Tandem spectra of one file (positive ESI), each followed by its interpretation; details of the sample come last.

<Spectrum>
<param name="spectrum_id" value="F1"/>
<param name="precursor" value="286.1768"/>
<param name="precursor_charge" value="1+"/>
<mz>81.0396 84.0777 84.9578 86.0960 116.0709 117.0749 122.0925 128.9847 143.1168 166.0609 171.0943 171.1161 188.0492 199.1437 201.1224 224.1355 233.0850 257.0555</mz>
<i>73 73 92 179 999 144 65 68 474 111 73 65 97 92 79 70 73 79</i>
<ion>"" "" "" "C5H12N+" "C5H10NO2+" "" "C3H12N3O2+" "" "C7H15N2O+" "" "" "" "" "C10H19N2O2+" "C9H17N2O3+" "" "" ""</ion>
</Spectrum>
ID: Likely formula C13H23N3O4 ([M+H]+, ion C13H24N3O4+). (p = 0.97). It comes off at 115 s.
Ranked candidates for C13H23N3O4 [M+H]+: 0.14 Gly-Leu-Pro, CC(C)CC(NC(=O)CN)C(=O)N1CCCC1C(=O)O; 0.13 Gly-Ile-Pro, CCC(C)C(NC(=O)CN)C(=O)N1CCCC1C(=O)O; 0.10 Ala-Val-Pro, CC(N)C(=O)NC(C(=O)N1CCCC1C(=O)O)C(C)C; 0.08 Ile-Gly-Pro, CCC(C)C(N)C(=O)NCC(=O)N1CCCC1C(=O)O; 0.07 CC(C)CC(N)C(=O)NCC(=O)N1CCCC1C(=O)O; 0.48 other

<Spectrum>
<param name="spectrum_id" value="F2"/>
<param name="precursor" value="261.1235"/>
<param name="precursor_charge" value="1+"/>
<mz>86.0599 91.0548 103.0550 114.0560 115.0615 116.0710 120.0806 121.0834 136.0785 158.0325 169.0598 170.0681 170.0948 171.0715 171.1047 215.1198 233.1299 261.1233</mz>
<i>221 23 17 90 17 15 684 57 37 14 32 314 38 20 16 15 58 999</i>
<ion>"" "" "C8H7+" "C5H8NO2+" "" "" "C8H10N+" "" "" "" "" "C7H10N2O3+•" "" "" "" "" "C13H17N2O2+" "C14H17N2O3+ (precursor)"</ion>
</Spectrum>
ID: Tentative: cyclo(Phe-4-Hyp) (C14H16N2O3, [M+H]+), C1C(O)CN2C(=O)C(Cc3ccccc3)NC(=O)C12, or a close isomer. It comes off at 140 s.

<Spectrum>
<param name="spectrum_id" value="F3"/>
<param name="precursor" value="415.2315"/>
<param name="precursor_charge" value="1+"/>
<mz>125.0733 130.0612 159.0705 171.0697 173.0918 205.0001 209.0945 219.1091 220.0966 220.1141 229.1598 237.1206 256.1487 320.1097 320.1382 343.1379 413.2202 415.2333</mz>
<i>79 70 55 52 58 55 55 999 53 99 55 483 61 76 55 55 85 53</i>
<ion>"" "C4H8N3O2+" "" "" "C7H13N2O3+" "" "" "" "C12H14NO3+" "" "C16H21O+" "C10H18N2NaO3+" "" "" "" "C15H20N4NaO4+" "" "C20H32N4NaO4+ (precursor)"</ion>
</Spectrum>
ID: The ion is C20H32N4NaO4+. This ion alone may not settle the call. (p = 0.91). It comes off at 93 s.

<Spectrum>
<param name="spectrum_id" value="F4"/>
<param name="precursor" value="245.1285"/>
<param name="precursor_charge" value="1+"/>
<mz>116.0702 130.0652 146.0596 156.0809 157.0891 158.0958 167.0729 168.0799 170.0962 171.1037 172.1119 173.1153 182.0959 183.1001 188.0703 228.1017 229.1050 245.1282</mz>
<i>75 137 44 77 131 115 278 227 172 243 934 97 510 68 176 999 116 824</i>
<ion>"C5H10NO2+" "C9H8N+" "C9H8NO+" "C11H10N+" "C11H11N+•" "C11H12N+" "C12H9N+•" "C12H10N+" "C12H12N+" "C12H13N+•" "C12H14N+" "" "C13H12N+" "" "C11H10NO2+" "C14H14NO2+" "" "C14H17N2O2+ (precursor)"</ion>
</Spectrum>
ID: The ion is C14H17N2O2+. (p = 1.00). It comes off at 139 s.

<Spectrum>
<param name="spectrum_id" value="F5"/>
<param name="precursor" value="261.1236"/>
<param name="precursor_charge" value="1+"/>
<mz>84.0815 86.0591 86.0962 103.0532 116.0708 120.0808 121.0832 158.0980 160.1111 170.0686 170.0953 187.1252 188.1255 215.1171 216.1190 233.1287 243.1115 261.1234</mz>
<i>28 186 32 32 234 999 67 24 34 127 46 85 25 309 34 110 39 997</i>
<ion>"" "C4H8NO+" "" "" "C5H10NO2+" "C8H10N+" "" "" "" "C7H10N2O3+•" "C12H12N+" "" "" "C13H15N2O+" "" "C13H17N2O2+" "" "C14H17N2O3+ (precursor)"</ion>
</Spectrum>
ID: The ion is C14H17N2O3+. Likely class: Carboxylic acids and derivatives. (p = 1.00). It comes off at 136 s.

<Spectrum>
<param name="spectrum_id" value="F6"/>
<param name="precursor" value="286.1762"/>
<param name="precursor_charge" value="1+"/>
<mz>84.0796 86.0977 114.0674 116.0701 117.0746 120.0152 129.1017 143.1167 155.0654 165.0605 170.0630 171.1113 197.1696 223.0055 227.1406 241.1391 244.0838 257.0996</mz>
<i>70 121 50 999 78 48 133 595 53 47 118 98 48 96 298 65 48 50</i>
<ion>"C5H10N+" "" "" "C5H10NO2+" "" "" "C6H13N2O+" "C7H15N2O+" "" "" "" "" "" "" "C11H19N2O3+" "" "" ""</ion>
</Spectrum>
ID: Likely formula C13H23N3O4 ([M+H]+, ion C13H24N3O4+). (p = 0.96). It comes off at 106 s.
Ranked candidates for C13H23N3O4 [M+H]+: 0.14 Gly-Leu-Pro, CC(C)CC(NC(=O)CN)C(=O)N1CCCC1C(=O)O; 0.12 Gly-Ile-Pro, CCC(C)C(NC(=O)CN)C(=O)N1CCCC1C(=O)O; 0.10 Ala-Val-Pro, CC(N)C(=O)NC(C(=O)N1CCCC1C(=O)O)C(C)C; 0.08 Val-Ala-Pro, CC(NC(=O)C(N)C(C)C)C(=O)N1CCCC1C(=O)O; 0.07 CC(C)CC(N)C(=O)NCC(=O)N1CCCC1C(=O)O; 0.49 other

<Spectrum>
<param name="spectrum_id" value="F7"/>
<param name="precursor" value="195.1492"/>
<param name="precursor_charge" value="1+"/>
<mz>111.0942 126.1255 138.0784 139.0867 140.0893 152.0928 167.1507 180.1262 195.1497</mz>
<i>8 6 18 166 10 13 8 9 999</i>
<ion>"" "" "C7H10N2O+•" "C7H11N2O+" "" "" "" "" "C11H19N2O+ (precursor)"</ion>
</Spectrum>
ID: The ion is C11H19N2O+. Likely class: Diazines. (p = 1.00). It comes off at 177 s.

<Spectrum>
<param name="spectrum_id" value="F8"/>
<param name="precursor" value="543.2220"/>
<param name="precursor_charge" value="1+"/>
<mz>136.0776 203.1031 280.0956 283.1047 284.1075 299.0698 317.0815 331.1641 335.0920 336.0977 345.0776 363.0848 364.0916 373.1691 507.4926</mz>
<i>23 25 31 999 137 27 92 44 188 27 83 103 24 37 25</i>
<ion>"" "" "" "" "" "" "C20H13O4+" "" "" "" "C21H13O5+" "" "" "" ""</ion>
</Spectrum>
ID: The ion is C28H32N4NaO6+. (p = 0.98). It comes off at 92 s.

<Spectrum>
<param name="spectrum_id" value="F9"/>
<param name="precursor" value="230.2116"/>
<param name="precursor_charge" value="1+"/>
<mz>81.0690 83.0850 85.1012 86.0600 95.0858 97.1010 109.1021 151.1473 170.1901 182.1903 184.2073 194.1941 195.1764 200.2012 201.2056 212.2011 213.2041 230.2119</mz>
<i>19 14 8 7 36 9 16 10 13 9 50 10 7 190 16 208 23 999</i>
<ion>"C6H9+" "C6H11+" "" "" "C7H11+" "C7H13+" "C8H13+" "C11H19+" "C11H24N+" "C12H24N+" "" "" "" "C12H26NO+" "" "C13H26NO+" "" "C13H28NO2+ (precursor)"</ion>
</Spectrum>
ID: Likely formula C13H27NO2 ([M+H]+, ion C13H28NO2+). (p = 0.87). It comes off at 185 s.
Ranked candidates for C13H27NO2 [M+H]+: 0.14 CCCCCCCCCCC(=O)C(N)CO (in silico); 0.86 other

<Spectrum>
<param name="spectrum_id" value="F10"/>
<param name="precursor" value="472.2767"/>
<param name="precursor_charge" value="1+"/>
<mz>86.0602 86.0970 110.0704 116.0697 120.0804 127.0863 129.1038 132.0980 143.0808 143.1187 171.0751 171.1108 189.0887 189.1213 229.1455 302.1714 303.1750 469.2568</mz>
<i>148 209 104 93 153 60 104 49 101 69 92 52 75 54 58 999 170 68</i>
<ion>"C4H8NO+" "C5H12N+" "C5H8N3+" "C5H10NO2+" "C8H10N+" "C6H11N2O+" "" "" "C6H11N2O2+" "C7H15N2O+" "" "" "" "" "C13H17N4+" "C13H24N3O5+" "" ""</ion>
</Spectrum>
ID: Likely formula C21H37N5O7 ([M+H]+, ion C21H38N5O7+). (p = 0.91). It comes off at 152 s.

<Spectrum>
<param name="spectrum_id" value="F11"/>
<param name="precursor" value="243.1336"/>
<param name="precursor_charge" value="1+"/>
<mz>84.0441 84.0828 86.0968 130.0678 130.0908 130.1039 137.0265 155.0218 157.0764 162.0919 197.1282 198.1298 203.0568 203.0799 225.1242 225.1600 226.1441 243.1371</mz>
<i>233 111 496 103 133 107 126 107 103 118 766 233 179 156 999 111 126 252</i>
<ion>"C4H6NO+" "" "C5H12N+" "" "" "" "" "C6H5NO4+•" "C10H9N2+" "C10H12NO+" "C10H17N2O2+" "" "" "" "C11H17N2O3+" "" "" ""</ion>
</Spectrum>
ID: Likely formula C11H18N2O4 ([M+H]+, ion C11H19N2O4+). (p = 0.93). It comes off at 106 s.
Ranked candidates for C11H18N2O4 [M+H]+: 0.20 Pyroglutamylleucine, CC(C)CC(NC(=O)C1CCC(=O)N1)C(=O)O; 0.04 PyroglutamylIsoleucine, CCC(C)C(NC(=O)C1CCC(=O)N1)C(=O)O; 0.76 other

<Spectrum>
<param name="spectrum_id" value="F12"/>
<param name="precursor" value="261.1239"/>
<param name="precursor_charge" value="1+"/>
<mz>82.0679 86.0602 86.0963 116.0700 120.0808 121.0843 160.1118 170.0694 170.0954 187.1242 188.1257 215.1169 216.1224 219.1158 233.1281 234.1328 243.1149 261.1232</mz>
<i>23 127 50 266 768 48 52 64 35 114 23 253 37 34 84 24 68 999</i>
<ion>"" "C4H8NO+" "C5H12N+" "C5H10NO2+" "C8H10N+" "" "C11H14N+" "" "C12H12N+" "C12H15N2+" "" "C13H15N2O+" "" "" "C13H17N2O2+" "" "" "C14H17N2O3+ (precursor)"</ion>
</Spectrum>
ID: The ion is C14H17N2O3+. (p = 1.00). It comes off at 136 s.

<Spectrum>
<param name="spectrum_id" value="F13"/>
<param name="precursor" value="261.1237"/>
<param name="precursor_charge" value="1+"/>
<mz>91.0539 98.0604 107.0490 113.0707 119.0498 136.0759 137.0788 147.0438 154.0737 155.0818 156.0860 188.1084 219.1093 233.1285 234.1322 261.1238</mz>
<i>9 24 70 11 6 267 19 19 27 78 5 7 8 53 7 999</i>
<ion>"" "C5H8NO+" "C7H7O+" "C5H9N2O+" "C8H7O+" "C8H10NO+" "" "C9H7O2+" "" "C7H11N2O2+" "" "" "" "C13H17N2O2+" "" "C14H17N2O3+ (precursor)"</ion>
</Spectrum>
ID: Tentative: cyclo(tyrosyl-prolyl) (C14H16N2O3, [M+H]+), c1cc(CC2N=C(O)C3CCCN3C2=O)ccc1O, or a close isomer. It comes off at 89 s.

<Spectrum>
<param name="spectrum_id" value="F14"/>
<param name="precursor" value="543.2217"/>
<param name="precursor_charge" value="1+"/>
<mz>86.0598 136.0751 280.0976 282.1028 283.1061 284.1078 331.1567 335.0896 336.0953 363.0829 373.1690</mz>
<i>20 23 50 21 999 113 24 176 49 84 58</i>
<ion>"" "" "C17H14NO3+" "" "" "" "" "" "" "C19H16NaO6+" ""</ion>
</Spectrum>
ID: The ion is C28H32N4NaO6+. (p = 0.98). It comes off at 89 s.

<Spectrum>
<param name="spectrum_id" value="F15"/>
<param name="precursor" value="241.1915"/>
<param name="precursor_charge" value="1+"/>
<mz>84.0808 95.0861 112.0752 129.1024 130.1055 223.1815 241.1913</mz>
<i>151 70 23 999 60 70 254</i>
<ion>"C5H10N+" "C7H11+" "" "C6H13N2O+" "" "C13H23N2O+" "C13H25N2O2+ (precursor)"</ion>
</Spectrum>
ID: The ion is C13H25N2O2+. (p = 1.00). It comes off at 181 s.

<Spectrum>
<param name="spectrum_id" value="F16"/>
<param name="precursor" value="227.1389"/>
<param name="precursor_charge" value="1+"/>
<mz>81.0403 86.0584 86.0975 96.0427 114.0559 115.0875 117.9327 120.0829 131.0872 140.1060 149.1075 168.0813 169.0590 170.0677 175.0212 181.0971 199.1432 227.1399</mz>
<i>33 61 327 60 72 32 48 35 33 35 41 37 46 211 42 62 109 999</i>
<ion>"" "" "C5H12N+" "" "C5H8NO2+" "C5H11N2O+" "" "" "" "C8H14NO+" "C9H13N2+" "" "" "C7H10N2O3+•" "" "C9H13N2O2+" "C10H19N2O2+" "C11H19N2O3+ (precursor)"</ion>
</Spectrum>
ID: Likely formula C11H18N2O3 ([M+H]+, ion C11H19N2O3+). (p = 0.99). It comes off at 99 s.
Ranked candidates for C11H18N2O3 [M+H]+: 0.07 CCC(C)C1NC(=O)C2C(O)CCN2C1=O; 0.07 CC(C)CC1NC(=O)C2C(O)CCN2C1=O; 0.07 CCC(C)C1NC(=O)C2CC(O)CN2C1=O; 0.05 cyclo(L-Leu-L-4-Hyp), CC(C)CC1NC(=O)C2CC(O)CN2C1=O; 0.74 other

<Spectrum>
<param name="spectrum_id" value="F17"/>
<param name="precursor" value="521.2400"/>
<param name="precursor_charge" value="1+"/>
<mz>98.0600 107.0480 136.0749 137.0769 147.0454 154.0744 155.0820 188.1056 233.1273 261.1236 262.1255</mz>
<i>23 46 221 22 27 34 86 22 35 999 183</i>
<ion>"" "" "C8H10NO+" "" "" "" "C7H11N2O2+" "" "" "C14H17N2O3+" ""</ion>
</Spectrum>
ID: The ion is C28H33N4O6+. (p = 1.00). It comes off at 88 s.

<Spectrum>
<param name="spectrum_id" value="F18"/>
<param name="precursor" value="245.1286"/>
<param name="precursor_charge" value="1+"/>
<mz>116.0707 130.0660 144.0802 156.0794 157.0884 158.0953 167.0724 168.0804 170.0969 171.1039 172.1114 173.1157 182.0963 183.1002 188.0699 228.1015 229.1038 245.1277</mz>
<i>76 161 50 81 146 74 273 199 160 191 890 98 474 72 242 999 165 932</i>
<ion>"C5H10NO2+" "C9H8N+" "C10H10N+" "" "C11H11N+•" "C11H12N+" "C12H9N+•" "C12H10N+" "C12H12N+" "C12H13N+•" "C12H14N+" "" "C13H12N+" "" "C11H10NO2+" "C14H14NO2+" "" "C14H17N2O2+ (precursor)"</ion>
</Spectrum>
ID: The ion is C14H17N2O2+. (p = 1.00). It comes off at 140 s.

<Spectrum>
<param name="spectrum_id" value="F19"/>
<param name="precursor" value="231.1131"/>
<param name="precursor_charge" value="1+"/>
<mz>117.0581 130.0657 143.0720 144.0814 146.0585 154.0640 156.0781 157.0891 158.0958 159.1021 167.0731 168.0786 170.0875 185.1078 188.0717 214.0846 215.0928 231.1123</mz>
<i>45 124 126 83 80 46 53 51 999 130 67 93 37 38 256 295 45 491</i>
<ion>"" "C9H8N+" "C10H9N+•" "C10H10N+" "" "C11H8N+" "" "" "C11H12N+" "" "" "" "" "" "C11H10NO2+" "C13H12NO2+" "" "C13H15N2O2+ (precursor)"</ion>
</Spectrum>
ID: Level 3: C13H14N2O2 | [M+H]+ | Tetrahydroharman-3-carboxylic acid or isomer | CC1NC(C(=O)O)Cc2c1[nH]c1ccccc21. It comes off at 97 s.

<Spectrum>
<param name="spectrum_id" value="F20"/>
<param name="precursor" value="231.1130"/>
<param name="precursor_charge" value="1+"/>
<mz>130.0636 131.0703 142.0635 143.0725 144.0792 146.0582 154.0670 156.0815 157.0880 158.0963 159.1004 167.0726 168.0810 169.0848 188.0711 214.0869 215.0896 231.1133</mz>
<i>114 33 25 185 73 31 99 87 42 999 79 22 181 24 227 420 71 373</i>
<ion>"" "" "" "C10H9N+•" "" "" "" "C11H10N+" "" "C11H12N+" "" "" "C12H10N+" "" "C11H10NO2+" "C13H12NO2+" "" "C13H15N2O2+ (precursor)"</ion>
</Spectrum>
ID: C13H14N2O2, seen as [M+H]+. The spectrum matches Tetrahydroharman-3-carboxylic acid, c12ccccc1c1c([nH]2)C(C)NC(C(=O)O)C1 (MSI level 2). It comes off at 99 s.

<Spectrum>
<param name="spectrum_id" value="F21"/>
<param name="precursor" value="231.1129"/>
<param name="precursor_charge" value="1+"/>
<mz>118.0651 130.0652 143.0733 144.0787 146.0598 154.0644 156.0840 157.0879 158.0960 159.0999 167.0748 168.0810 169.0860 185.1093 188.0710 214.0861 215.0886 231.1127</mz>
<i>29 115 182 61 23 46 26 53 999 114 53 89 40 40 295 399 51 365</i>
<ion>"C8H8N+" "C9H8N+ indolylmethyl (quinolinium)" "C10H9N+•" "" "C9H8NO+" "C11H8N+" "" "" "C11H12N+" "" "" "C12H10N+" "" "" "C11H10NO2+" "C13H12NO2+" "" "C13H15N2O2+ (precursor)"</ion>
</Spectrum>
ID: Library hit: Tetrahydroharman-3-carboxylic acid; C13H14N2O2; [M+H]+; CC1NC(C(=O)O)Cc2c1[nH]c1ccccc21. No standard was run, so an isomer is possible. It comes off at 99 s.

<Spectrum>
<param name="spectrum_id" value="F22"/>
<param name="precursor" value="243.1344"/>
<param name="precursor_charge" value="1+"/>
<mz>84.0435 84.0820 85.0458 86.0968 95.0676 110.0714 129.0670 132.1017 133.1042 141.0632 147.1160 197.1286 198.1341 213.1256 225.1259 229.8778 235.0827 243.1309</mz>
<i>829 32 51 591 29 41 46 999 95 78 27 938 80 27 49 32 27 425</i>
<ion>"C4H6NO+" "C5H10N+" "" "C5H12N+" "" "" "C5H9N2O2+" "C6H14NO2+" "" "" "" "C10H17N2O2+" "" "" "" "" "" "C11H19N2O4+ (precursor)"</ion>
</Spectrum>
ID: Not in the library, but it fragments like Pyroglutamylvaline (CC(C)C(NC(=O)C1CCC(=O)N1)C(=O)O) offset by +14.0157 = +CH2. Likely C11H18N2O4, observed as [M+H]+. Suggests one more CH2 (methylated form or homolog). The scaffold is a hypothesis. It comes off at 137 s.

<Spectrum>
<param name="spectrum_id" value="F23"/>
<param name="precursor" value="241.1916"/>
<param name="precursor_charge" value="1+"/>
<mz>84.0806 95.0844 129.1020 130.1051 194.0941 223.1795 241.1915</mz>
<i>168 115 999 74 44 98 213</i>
<ion>"C5H10N+" "C7H11+" "C6H13N2O+" "" "" "C13H23N2O+" "C13H25N2O2+ (precursor)"</ion>
</Spectrum>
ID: Likely formula C13H24N2O2 ([M+H]+, ion C13H25N2O2+). Likely class: Carboxylic acids and derivatives. (p = 0.97). It comes off at 180 s.

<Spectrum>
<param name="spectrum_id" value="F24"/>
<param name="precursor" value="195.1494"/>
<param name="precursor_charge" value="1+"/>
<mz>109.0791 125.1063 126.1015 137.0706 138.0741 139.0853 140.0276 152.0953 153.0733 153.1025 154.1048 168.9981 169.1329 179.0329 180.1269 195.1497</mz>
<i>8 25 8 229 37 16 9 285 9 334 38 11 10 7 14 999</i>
<ion>"" "C7H13N2+" "" "C7H9N2O+" "" "C7H11N2O+" "" "C8H12N2O+•" "" "C8H13N2O+" "" "" "" "" "" "C11H19N2O+ (precursor)"</ion>
</Spectrum>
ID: The ion is C11H19N2O+. (p = 1.00). It comes off at 173 s.

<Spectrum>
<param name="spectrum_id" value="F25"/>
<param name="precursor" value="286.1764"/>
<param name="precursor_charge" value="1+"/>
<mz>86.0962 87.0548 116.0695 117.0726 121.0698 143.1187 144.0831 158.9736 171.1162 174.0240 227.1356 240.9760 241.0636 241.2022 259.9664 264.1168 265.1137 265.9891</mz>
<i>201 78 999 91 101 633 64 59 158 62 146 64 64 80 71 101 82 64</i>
<ion>"C5H12N+" "C3H7N2O+" "C5H10NO2+" "" "" "C7H15N2O+" "" "" "" "" "" "" "" "" "" "" "" ""</ion>
</Spectrum>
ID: Likely formula C13H23N3O4 ([M+H]+, ion C13H24N3O4+). (p = 0.99). It comes off at 112 s.
Ranked candidates for C13H23N3O4 [M+H]+: 0.14 Gly-Ile-Pro, CCC(C)C(NC(=O)CN)C(=O)N1CCCC1C(=O)O; 0.14 Gly-Leu-Pro, CC(C)CC(NC(=O)CN)C(=O)N1CCCC1C(=O)O; 0.10 Ala-Val-Pro, CC(N)C(=O)NC(C(=O)N1CCCC1C(=O)O)C(C)C; 0.07 Ile-Gly-Pro, CCC(C)C(N)C(=O)NCC(=O)N1CCCC1C(=O)O; 0.07 CC(C)CC(N)C(=O)NCC(=O)N1CCCC1C(=O)O; 0.48 other

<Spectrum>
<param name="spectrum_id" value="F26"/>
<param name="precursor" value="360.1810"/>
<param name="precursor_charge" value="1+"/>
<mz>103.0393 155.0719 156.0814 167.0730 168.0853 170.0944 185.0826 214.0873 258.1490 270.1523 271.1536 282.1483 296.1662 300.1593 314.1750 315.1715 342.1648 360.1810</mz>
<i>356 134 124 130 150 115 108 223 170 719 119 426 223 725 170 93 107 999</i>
<ion>"C4H7O3+" "C11H9N+•" "C11H10N+" "C12H9N+•" "C5H14NO5+" "" "C12H11NO+•" "C13H12NO2+" "C16H20NO2+" "" "" "C18H20NO2+" "C19H22NO2+" "C18H22NO3+" "C19H24NO3+" "" "" "C20H26NO5+ (precursor)"</ion>
</Spectrum>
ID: Likely formula C20H25NO5 ([M+H]+, ion C20H26NO5+). (p = 0.94). It comes off at 190 s.

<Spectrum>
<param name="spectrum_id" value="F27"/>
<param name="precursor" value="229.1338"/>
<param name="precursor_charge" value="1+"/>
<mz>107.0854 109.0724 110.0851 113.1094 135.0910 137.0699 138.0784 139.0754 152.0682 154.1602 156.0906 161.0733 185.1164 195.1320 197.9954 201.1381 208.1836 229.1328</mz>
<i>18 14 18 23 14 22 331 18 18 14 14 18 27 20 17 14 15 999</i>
<ion>"C8H11+" "" "" "" "C8H11N2+" "C7H9N2O+" "C7H10N2O+•" "" "" "" "" "" "" "" "" "C13H17N2+" "" "C14H17N2O+ (precursor)"</ion>
</Spectrum>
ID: Likely formula C14H16N2O ([M+H]+, ion C14H17N2O+). (p = 0.93). It comes off at 177 s.

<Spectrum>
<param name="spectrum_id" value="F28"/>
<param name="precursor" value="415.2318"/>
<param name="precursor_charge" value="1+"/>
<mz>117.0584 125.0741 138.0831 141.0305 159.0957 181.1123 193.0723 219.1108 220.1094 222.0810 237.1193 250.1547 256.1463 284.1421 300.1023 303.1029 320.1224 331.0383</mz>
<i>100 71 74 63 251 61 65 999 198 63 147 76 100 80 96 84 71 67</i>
<ion>"C8H7N+•" "" "" "" "" "" "" "C10H16N2NaO2+" "" "" "C10H18N2NaO3+" "" "C17H20O2+•" "" "" "" "" ""</ion>
</Spectrum>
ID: The ion is C20H32N4NaO4+. This ion alone may not settle the call. (p = 0.92). It comes off at 93 s.

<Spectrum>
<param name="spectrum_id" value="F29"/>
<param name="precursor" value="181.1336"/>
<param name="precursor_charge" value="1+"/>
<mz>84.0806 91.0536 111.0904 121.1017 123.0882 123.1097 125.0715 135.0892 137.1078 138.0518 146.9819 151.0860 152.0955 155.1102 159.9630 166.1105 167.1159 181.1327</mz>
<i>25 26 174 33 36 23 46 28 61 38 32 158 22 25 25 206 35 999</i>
<ion>"C5H10N+" "C7H7+" "C6H11N2+" "C9H13+" "" "" "C6H9N2O+" "" "C8H13N2+" "" "" "C8H11N2O+" "C8H12N2O+•" "" "" "C9H14N2O+•" "" "C10H17N2O+ (precursor)"</ion>
</Spectrum>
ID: Likely formula C10H16N2O ([M+H]+, ion C10H17N2O+). (p = 0.96). It comes off at 173 s.

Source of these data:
Study organism: Homo sapiens
Instrument: maXis
Material: culture supernatant
Method: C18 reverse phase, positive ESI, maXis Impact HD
Medium: reinforced clostridial medium
Strain: Prevotella amnii CRIS 21A-A
Extract: SPE, 100% methanol elution
Setting: anaerobic
Title: HMP cultures full set
